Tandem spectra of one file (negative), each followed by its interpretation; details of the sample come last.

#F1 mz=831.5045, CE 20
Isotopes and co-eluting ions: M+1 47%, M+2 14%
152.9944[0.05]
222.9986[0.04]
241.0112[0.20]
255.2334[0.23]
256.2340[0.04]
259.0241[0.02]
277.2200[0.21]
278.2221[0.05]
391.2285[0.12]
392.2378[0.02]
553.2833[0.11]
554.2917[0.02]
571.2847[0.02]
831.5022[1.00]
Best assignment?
Fragments are those of a phosphatidylinositol. Mass fits PI 16:0_18:3, C43H77O13P, as [M-H]-. tR 214 s.
Assigned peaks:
- 152.9944: C3H6O5P-
- 241.0112: C6H10O8P-
- 255.2334: C16H31O2-
- 277.2200: C18H29O2-
- 571.2847: C25H48O12P-
- 831.5022: C43H76O13P- (precursor)

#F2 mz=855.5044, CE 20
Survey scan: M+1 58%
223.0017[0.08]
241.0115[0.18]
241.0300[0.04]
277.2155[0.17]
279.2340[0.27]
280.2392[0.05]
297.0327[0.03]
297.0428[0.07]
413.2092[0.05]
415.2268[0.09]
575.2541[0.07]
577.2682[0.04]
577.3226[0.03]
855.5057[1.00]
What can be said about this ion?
Lipid: PI 18:2_18:3 (C45H77O13P, [M-H]-). tR 205 s.
Assigned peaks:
- 241.0115: C6H10O8P-
- 277.2155: C18H29O2-
- 279.2340: C18H31O2-
- 297.0428: C16H9O6-
- 855.5057: C45H76O13P- (precursor)

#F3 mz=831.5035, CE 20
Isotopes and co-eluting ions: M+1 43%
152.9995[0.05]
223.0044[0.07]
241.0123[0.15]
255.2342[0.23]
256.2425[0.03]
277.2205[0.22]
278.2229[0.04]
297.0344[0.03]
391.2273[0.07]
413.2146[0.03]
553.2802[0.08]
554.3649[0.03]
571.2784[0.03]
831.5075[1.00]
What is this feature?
[M-H]- of PI 16:0_18:3, C43H77O13P (rule-based lipid annotation). tR 212 s.
Assigned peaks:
- 255.2342: C16H31O2-
- 277.2205: C18H29O2-
- 553.2802: C25H46O11P-
- 831.5075: C43H76O13P- (precursor)

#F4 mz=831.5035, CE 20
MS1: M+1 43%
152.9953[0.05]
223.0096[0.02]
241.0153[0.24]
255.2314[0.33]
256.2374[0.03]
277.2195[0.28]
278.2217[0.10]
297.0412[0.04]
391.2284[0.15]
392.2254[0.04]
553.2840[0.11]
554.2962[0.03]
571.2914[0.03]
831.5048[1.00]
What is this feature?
PI 16:0_18:3, C43H77O13P, [M-H]-; phosphatidylinositol by its class-specific fragments. tR 211 s.
Assigned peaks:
- 152.9953: C3H6O5P-
- 223.0096: C6H7O9-
- 255.2314: C16H31O2-
- 277.2195: C18H29O2-
- 571.2914: C25H48O12P-
- 831.5048: C43H76O13P- (precursor)

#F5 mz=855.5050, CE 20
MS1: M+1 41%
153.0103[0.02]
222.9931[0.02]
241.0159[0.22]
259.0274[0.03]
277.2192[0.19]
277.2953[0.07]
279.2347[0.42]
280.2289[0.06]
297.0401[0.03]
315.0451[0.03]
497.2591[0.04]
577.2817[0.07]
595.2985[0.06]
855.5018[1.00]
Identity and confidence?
Fragments are those of a phosphatidylinositol. Mass fits PI 18:2_18:3, C45H77O13P, as [M-H]-. tR 206 s.
Assigned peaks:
- 259.0274: C13H7O6-
- 277.2192: C18H29O2-
- 279.2347: C18H31O2-
- 855.5018: C45H76O13P- (precursor)

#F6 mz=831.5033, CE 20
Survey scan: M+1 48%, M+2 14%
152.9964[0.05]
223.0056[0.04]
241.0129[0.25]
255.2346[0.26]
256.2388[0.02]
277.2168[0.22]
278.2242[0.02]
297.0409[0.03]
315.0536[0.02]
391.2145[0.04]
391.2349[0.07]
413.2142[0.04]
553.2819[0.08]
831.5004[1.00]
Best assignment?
Lipid: PI 16:0_18:3 (C43H77O13P, [M-H]-). tR 215 s.
Assigned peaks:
- 152.9964: C3H6O5P-
- 255.2346: C16H31O2-
- 277.2168: C18H29O2-
- 315.0536: C16H11O7-
- 391.2349: C19H35O8-
- 831.5004: C43H76O13P- (precursor)

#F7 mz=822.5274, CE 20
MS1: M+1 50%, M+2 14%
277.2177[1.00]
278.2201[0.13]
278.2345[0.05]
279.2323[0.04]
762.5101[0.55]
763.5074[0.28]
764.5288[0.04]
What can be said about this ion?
PC 18:3_18:3, C44H76NO8P, [M+HCOO]-; phosphatidylcholine by its class-specific fragments. Double-bond positions are not determined. tR 217 s.
Assigned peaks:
- 277.2177: C18H29O2-
- 278.2345: C14H32NO4-
- 762.5101: C43H73NO8P- loss of C2H4O2

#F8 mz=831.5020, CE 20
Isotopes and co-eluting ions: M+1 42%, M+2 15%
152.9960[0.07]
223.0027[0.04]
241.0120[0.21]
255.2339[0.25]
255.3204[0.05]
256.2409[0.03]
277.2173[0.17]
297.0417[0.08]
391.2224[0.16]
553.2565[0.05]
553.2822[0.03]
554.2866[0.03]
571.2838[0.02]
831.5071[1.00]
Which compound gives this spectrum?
phosphatidylinositol; PI 16:0_18:3; C43H77O13P; [M-H]-. tR 216 s.
Assigned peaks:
- 152.9960: C3H6O5P-
- 241.0120: C6H10O8P-
- 255.2339: C16H31O2-
- 277.2173: C18H29O2-
- 831.5071: C43H76O13P- (precursor)

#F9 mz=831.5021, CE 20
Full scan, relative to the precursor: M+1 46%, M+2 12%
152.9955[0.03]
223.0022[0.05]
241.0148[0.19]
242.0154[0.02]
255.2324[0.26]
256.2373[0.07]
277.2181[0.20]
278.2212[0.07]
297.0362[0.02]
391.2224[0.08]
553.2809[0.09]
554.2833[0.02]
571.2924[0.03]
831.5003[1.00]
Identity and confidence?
phosphatidylinositol; PI 16:0_18:3; C43H77O13P; [M-H]-. tR 212 s.
Assigned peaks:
- 152.9955: C3H6O5P-
- 255.2324: C16H31O2-
- 277.2181: C18H29O2-
- 553.2809: C25H46O11P-
- 571.2924: C25H48O12P-
- 831.5003: C43H76O13P- (precursor)

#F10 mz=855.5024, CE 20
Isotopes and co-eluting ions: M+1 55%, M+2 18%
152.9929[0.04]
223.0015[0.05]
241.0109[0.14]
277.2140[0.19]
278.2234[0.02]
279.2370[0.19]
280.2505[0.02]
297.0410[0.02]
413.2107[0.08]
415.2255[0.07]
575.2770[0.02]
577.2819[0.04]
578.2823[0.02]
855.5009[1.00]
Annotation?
Fragments are those of a phosphatidylinositol. Mass fits PI 18:2_18:3, C45H77O13P, as [M-H]-. tR 206 s.
Assigned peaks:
- 223.0015: C6H8O7P-
- 241.0109: C6H10O8P-
- 855.5009: C45H76O13P- (precursor)

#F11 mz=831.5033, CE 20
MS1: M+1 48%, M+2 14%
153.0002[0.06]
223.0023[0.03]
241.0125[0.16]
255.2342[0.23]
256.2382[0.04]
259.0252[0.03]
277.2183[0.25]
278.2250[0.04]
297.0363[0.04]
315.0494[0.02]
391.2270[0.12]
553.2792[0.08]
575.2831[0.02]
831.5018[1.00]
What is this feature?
phosphatidylinositol; PI 16:0_18:3; C43H77O13P; [M-H]-. Double-bond positions are not determined. tR 215 s.
Assigned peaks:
- 255.2342: C16H31O2-
- 277.2183: C18H29O2-
- 553.2792: C25H46O11P-
- 575.2831: C24H48O13P-
- 831.5018: C43H76O13P- (precursor)

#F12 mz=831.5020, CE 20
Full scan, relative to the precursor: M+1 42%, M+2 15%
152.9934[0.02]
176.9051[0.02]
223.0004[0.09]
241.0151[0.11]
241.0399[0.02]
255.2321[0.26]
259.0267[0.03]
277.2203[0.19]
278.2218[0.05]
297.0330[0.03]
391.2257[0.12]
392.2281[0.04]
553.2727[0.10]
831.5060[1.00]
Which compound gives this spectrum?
phosphatidylinositol; PI 16:0_18:3; C43H77O13P; [M-H]-. Chain lengths come from the fragments; sn-positions and double-bond positions are open. tR 215 s.
Assigned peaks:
- 223.0004: C6H8O7P-
- 255.2321: C16H31O2-
- 259.0267: C13H7O6-
- 277.2203: C18H29O2-
- 831.5060: C43H76O13P- (precursor)

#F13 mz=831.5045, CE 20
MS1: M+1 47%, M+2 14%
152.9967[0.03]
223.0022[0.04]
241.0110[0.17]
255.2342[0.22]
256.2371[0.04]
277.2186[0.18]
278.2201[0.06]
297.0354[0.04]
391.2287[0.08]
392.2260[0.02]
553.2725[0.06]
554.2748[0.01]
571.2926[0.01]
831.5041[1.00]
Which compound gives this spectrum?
phosphatidylinositol; PI 16:0_18:3; C43H77O13P; [M-H]-. tR 214 s.
Assigned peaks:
- 152.9967: C3H6O5P-
- 241.0110: C6H10O8P-
- 255.2342: C16H31O2-
- 277.2186: C18H29O2-
- 571.2926: C25H48O12P-
- 831.5041: C43H76O13P- (precursor)

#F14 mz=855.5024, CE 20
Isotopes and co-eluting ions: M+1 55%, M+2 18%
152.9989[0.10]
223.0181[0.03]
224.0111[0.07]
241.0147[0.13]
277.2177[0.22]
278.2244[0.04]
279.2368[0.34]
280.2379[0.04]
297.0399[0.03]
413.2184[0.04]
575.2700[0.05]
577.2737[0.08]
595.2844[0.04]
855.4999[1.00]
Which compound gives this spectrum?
[M-H]- of PI 18:2_18:3, C45H77O13P (rule-based lipid annotation). tR 206 s.
Assigned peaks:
- 277.2177: C18H29O2-
- 279.2368: C18H31O2-
- 413.2184: C21H33O8-
- 577.2737: C27H46O11P-
- 595.2844: C27H48O12P-
- 855.4999: C45H76O13P- (precursor)

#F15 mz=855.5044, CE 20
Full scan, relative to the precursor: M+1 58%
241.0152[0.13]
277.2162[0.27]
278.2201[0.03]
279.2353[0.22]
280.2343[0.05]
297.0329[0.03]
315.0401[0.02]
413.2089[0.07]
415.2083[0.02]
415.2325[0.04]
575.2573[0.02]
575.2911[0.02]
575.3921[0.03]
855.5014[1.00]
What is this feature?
Head-group and chain ions give phosphatidylinositol: PI 18:2_18:3, C45H77O13P, [M-H]-. tR 205 s.
Assigned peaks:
- 277.2162: C18H29O2-
- 279.2353: C18H31O2-
- 855.5014: C45H76O13P- (precursor)

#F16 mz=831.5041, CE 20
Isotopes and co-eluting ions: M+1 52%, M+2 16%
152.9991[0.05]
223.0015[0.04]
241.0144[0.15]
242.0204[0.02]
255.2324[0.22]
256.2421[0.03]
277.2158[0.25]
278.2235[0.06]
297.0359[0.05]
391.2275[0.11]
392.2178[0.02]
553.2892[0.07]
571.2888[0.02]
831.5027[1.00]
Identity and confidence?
Lipid: PI 16:0_18:3 (C43H77O13P, [M-H]-). tR 214 s.
Assigned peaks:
- 223.0015: C6H8O7P-
- 255.2324: C16H31O2-
- 277.2158: C18H29O2-
- 571.2888: C25H48O12P-
- 831.5027: C43H76O13P- (precursor)

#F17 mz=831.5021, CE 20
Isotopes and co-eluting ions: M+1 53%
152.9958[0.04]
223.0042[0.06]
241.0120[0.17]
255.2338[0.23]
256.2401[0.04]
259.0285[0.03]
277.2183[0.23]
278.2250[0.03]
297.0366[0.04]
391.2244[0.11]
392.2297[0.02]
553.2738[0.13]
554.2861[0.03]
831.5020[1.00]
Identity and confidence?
Level 3: PI 16:0_18:3 | C43H77O13P | [M-H]-. tR 213 s.
Assigned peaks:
- 152.9958: C3H6O5P-
- 241.0120: C6H10O8P-
- 255.2338: C16H31O2-
- 277.2183: C18H29O2-
- 553.2738: C25H46O11P-
- 831.5020: C43H76O13P- (precursor)

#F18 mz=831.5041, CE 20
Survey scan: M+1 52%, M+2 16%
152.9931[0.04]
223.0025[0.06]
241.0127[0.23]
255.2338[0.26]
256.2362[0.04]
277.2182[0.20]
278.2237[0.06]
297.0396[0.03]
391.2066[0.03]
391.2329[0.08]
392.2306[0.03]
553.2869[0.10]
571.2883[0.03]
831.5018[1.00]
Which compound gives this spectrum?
Lipid: PI 16:0_18:3 (C43H77O13P, [M-H]-). tR 214 s.
Assigned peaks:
- 255.2338: C16H31O2-
- 277.2182: C18H29O2-
- 571.2883: C25H48O12P-
- 831.5018: C43H76O13P- (precursor)

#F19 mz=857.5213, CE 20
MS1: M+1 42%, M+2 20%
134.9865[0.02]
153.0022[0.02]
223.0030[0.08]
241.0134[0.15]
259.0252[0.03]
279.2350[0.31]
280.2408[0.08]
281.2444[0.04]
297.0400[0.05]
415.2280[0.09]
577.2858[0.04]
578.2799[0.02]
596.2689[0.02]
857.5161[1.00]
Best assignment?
phosphatidylinositol; PI 18:2_18:2; C45H79O13P; [M-H]-. tR 215 s.
Assigned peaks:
- 134.9865: C3H4O4P-
- 279.2350: C18H31O2-
- 857.5161: C45H78O13P- (precursor)

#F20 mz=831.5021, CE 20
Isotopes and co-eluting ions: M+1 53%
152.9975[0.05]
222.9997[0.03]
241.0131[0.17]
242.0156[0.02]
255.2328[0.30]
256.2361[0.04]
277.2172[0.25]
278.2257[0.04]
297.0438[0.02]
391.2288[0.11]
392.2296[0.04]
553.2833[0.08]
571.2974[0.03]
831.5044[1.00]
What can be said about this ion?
[M-H]- of PI 16:0_18:3, C43H77O13P (rule-based lipid annotation). tR 213 s.
Assigned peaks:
- 152.9975: C3H6O5P-
- 222.9997: C6H8O7P-
- 255.2328: C16H31O2-
- 277.2172: C18H29O2-
- 831.5044: C43H76O13P- (precursor)

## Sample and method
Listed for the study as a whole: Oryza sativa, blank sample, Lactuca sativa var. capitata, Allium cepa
Acquired on: Waters Xevo G2 Q-Tof
Sample: tissue: fruit storage parenchyma(fruit flesh); organism: Benincasa hispida
Study: Food lipidomics for 155 agricultural plant products
